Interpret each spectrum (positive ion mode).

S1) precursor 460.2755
87.0443 = 12 "C4H7O2+"
89.0599 = 100 "C4H9O2+"
103.0755 = 7 "C5H11O2+"
117.0548 = 22 "C5H9O3+"
131.0705 = 4
133.0861 = 67 "C6H13O3+"
147.1018 = 8 "C7H15O3+"
161.0813 = 3
177.1125 = 14 "C8H17O4+"
191.1281 = 3
215.1071 = 3
257.1177 = 3
259.0970 = 3
273.1129 = 3
287.0920 = 3
287.1284 = 3
301.1076 = 4
305.1026 = 3
315.1233 = 3
319.1183 = 4
329.1025 = 4
333.1339 = 3
347.1129 = 5
361.1290 = 5
365.1237 = 5
375.1054 = 3
379.1394 = 6
389.1173 = 4
389.1667 = 3
393.1158 = 5
397.1505 = 4
407.1279 = 7
407.1740 = 3
411.1256 = 3
425.1407 = 8
443.2888 = 6
ID: Likely formula C19H38O11 ([M+NH4]+, ion C19H42NO11+). Estimated probability 0.96. RT = 4.5 min.
Chance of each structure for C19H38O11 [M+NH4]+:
- COC(=O)COCCOCCOCCOCCOCCOCCOCCOCCO, p=0.22
- O=C(O)CCOCCOCCOCCOCCOCCOCCOCCOCCO, p=0.07
- something else, p=0.71

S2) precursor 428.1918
201.0911 = 20 "C13H13O2+"
227.1075 = 22 "C15H15O2+"
241.1228 = 28
243.1015 = 21
255.1019 = 23
259.0966 = 19
269.1176 = 30 "C17H17O3+"
273.1125 = 29
283.1329 = 22 "C18H19O3+"
287.0917 = 24
287.1280 = 36 "C17H19O4+"
297.1125 = 24 "C18H17O4+"
301.1073 = 29 "C17H17O5+"
301.1439 = 30 "C18H21O4+"
311.1278 = 21 "C19H19O4+"
315.1229 = 39 "C18H19O5+"
319.1179 = 23 "C17H19O6+"
329.1016 = 19 "C18H17O6+"
329.1387 = 56 "C19H21O5+"
333.0969 = 23 "C17H17O7+"
333.1340 = 33 "C18H21O6+"
343.1180 = 23 "C19H19O6+"
347.1121 = 42 "C18H19O7+"
347.1495 = 61 "C19H23O6+"
357.1335 = 36 "C20H21O6+"
361.1295 = 26 "C19H21O7+"
365.1230 = 35 "C18H21O8+"
365.1608 = 29 "C19H25O7+"
375.1058 = 29
375.1446 = 78 "C20H23O7+"
379.1436 = 22
393.1168 = 57
393.1552 = 100 "C20H25O8+"
411.1260 = 30
411.1663 = 44 "C20H27O9+"
428.1942 = 18 "C20H30NO9+ (precursor)"
ID: Likely formula C20H26O9 ([M+NH4]+, ion C20H30NO9+). Estimated probability 0.99. RT = 4.5 min

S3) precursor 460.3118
87.0443 = 10 "C4H7O2+"
89.0599 = 100 "C4H9O2+"
101.0598 = 2
103.0755 = 7 "C5H11O2+"
117.0548 = 5 "C5H9O3+"
131.0705 = 4
133.0861 = 63 "C6H13O3+"
147.1016 = 8 "C7H15O3+"
177.1124 = 14 "C8H17O4+"
191.1279 = 4
231.1014 = 2
239.1481 = 2
259.0964 = 2
273.1124 = 3
287.0914 = 2
301.1069 = 3
305.1018 = 2
315.1226 = 2
319.1178 = 3
329.1022 = 2
329.1393 = 2
333.1337 = 2
347.1126 = 4
361.1280 = 4
365.1233 = 4
375.1041 = 2
379.1388 = 5
385.2443 = 3
389.1170 = 2
389.1669 = 2
393.1147 = 3
397.1506 = 3
407.1278 = 6
407.1737 = 2
425.1397 = 6
443.2861 = 6 "C20H43O10+"
ID: Likely formula C20H42O10 ([M+NH4]+, ion C20H46NO10+). Likely class: Organooxygen compounds. Estimated probability 0.96. RT = 4.5 min

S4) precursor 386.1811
89.0599 = 94 "C4H9O2+"
103.0755 = 27 "C5H11O2+"
117.0548 = 31 "C5H9O3+"
133.0860 = 39 "C6H13O3+"
147.1017 = 26 "C7H15O3+"
173.0964 = 14 "C12H13O+"
203.1066 = 16 "C13H15O2+"
215.1070 = 14
217.1225 = 18 "C14H17O2+"
227.1073 = 18 "C15H15O2+"
231.1019 = 21
241.1224 = 15 "C16H17O2+"
245.1175 = 28 "C15H17O3+"
259.0969 = 15 "C15H15O4+"
259.1332 = 25 "C16H19O3+"
263.1280 = 14 "C15H19O4+"
273.1123 = 29 "C16H17O4+"
277.1075 = 16 "C15H17O5+"
277.1436 = 18 "C16H21O4+"
287.1280 = 40 "C17H19O4+"
291.1230 = 27 "C16H19O5+"
305.1022 = 24 "C16H17O6+"
305.1388 = 58 "C17H21O5+"
309.1337 = 15 "C16H21O6+"
315.1228 = 23 "C18H19O5+"
319.1180 = 22 "C17H19O6+"
323.1125 = 25 "C16H19O7+"
323.1493 = 32 "C17H23O6+"
333.0965 = 18
333.1336 = 67 "C18H21O6+"
333.1699 = 16
337.1291 = 21 "C17H21O7+"
351.1067 = 36
351.1443 = 100 "C18H23O7+"
369.1172 = 25
369.1551 = 48 "C18H25O8+"
ID: Likely formula C18H24O8 ([M+NH4]+, ion C18H28NO8+). Estimated probability 0.98. RT = 4.5 min

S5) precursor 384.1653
89.0599 = 11 "C4H9O2+"
101.0599 = 17 "C5H9O2+"
171.1172 = 12 "C13H15+"
173.0961 = 12 "C12H13O+"
201.0909 = 14 "C13H13O2+"
215.1071 = 18 "C14H15O2+"
229.0871 = 12
229.1227 = 17 "C15H17O2+"
243.1019 = 23 "C15H15O3+"
243.1384 = 12 "C16H19O2+"
257.1174 = 22 "C16H17O3+"
257.1534 = 11 "C17H21O2+"
259.1333 = 15 "C16H19O3+"
261.1125 = 17 "C15H17O4+"
271.0969 = 17 "C16H15O4+"
271.1331 = 11 "C17H19O3+"
275.1280 = 23 "C16H19O4+"
285.1125 = 21 "C17H17O4+"
285.1487 = 17
289.1073 = 21 "C16H17O5+"
303.1228 = 53 "C17H19O5+"
303.1592 = 23
307.1187 = 15 "C16H19O6+"
313.1436 = 13
317.1024 = 15 "C17H17O6+"
321.1336 = 43 "C17H21O6+"
331.1176 = 45 "C18H19O6+"
331.1545 = 34
335.1148 = 15
349.1285 = 100 "C18H21O7+"
349.1658 = 39
352.1390 = 11 "C17H22NO7+"
366.1560 = 14 "C18H24NO7+"
367.1395 = 76 "C18H23O8+"
367.1763 = 21
384.1665 = 21 "C18H26NO8+ (precursor)"
ID: Ion formula C18H26NO8+; adduct and structure open. Estimated probability 1.00. RT = 4.6 min

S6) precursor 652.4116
87.0443 = 15 "C4H7O2+"
89.0599 = 100 "C4H9O2+"
131.0704 = 4 "C6H11O3+"
133.0860 = 58 "C6H13O3+"
175.0969 = 2 "C8H15O4+"
177.1123 = 12 "C8H17O4+"
221.1387 = 2 "C10H21O5+"
635.3848 = 2 "C28H59O15+"
ID: Formula C28H58O15, ion [M+NH4]+. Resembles HO-PEG14-OH (OCCOCCOCCOCCOCCOCCOCCOCCOCCOCCOCCOCCOCCOCCO) but not peak for peak; possibly an isomer. RT = 4.5 min

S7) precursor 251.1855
96.0446 = 7
99.0806 = 6 "C6H11O+"
105.0702 = 4
107.0857 = 3
115.0754 = 3
117.0548 = 9 "C5H9O3+"
117.0912 = 100 "C6H13O2+"
119.0857 = 4
121.1013 = 4 "C9H13+"
131.0855 = 4
135.0808 = 3
135.1017 = 4
138.0916 = 15
145.0648 = 3
145.1014 = 6
147.0806 = 4
149.0965 = 5 "C10H13O+"
159.0810 = 3
163.0759 = 4
163.1120 = 7 "C11H15O+"
173.0962 = 4
175.1333 = 14 "C9H19O3+"
177.0910 = 4
187.1118 = 3
188.1073 = 4
191.0688 = 6
191.1062 = 10
193.1441 = 3
205.0844 = 4
205.1218 = 4
206.1179 = 6
215.1066 = 3
219.1171 = 7
233.1191 = 6
234.1128 = 8
251.1837 = 27 "C12H27O5+ (precursor)"
ID: Likely formula C12H26O5 ([M+H]+, ion C12H27O5+). Estimated probability 0.97. RT = 4.5 min

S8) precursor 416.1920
81.0701 = 5 "C6H9+"
87.0442 = 8 "C4H7O2+"
89.0598 = 45 "C4H9O2+"
99.0805 = 16 "C6H11O+"
103.0755 = 100 "C5H11O2+"
133.0860 = 17 "C6H13O3+"
147.1017 = 37 "C7H15O3+"
177.1129 = 8 "C8H17O4+"
187.1337 = 6 "C10H19O3+"
195.1228 = 6 "C8H19O5+"
215.1069 = 4
229.1223 = 3
257.1194 = 4
275.0939 = 4
275.1301 = 4
285.1148 = 3
289.1095 = 4
289.1456 = 3
303.0890 = 3
303.1256 = 5
307.1204 = 3
317.1414 = 6
321.0997 = 4
321.1364 = 5
331.1209 = 3
335.1151 = 6
335.1522 = 6
345.1364 = 4
349.1321 = 4
353.1260 = 4
363.1089 = 4
363.1475 = 10
381.1203 = 7
381.1588 = 10
399.1771 = 4
399.2590 = 18
ID: Likely formula C19H26O9 ([M+NH4]+, ion C19H30NO9+). Estimated probability 0.96. RT = 4.5 min

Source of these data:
Source given for the study: Ocean Environmental Samples
Acquired on: Q Exactive
Method: Q Exactive
Project: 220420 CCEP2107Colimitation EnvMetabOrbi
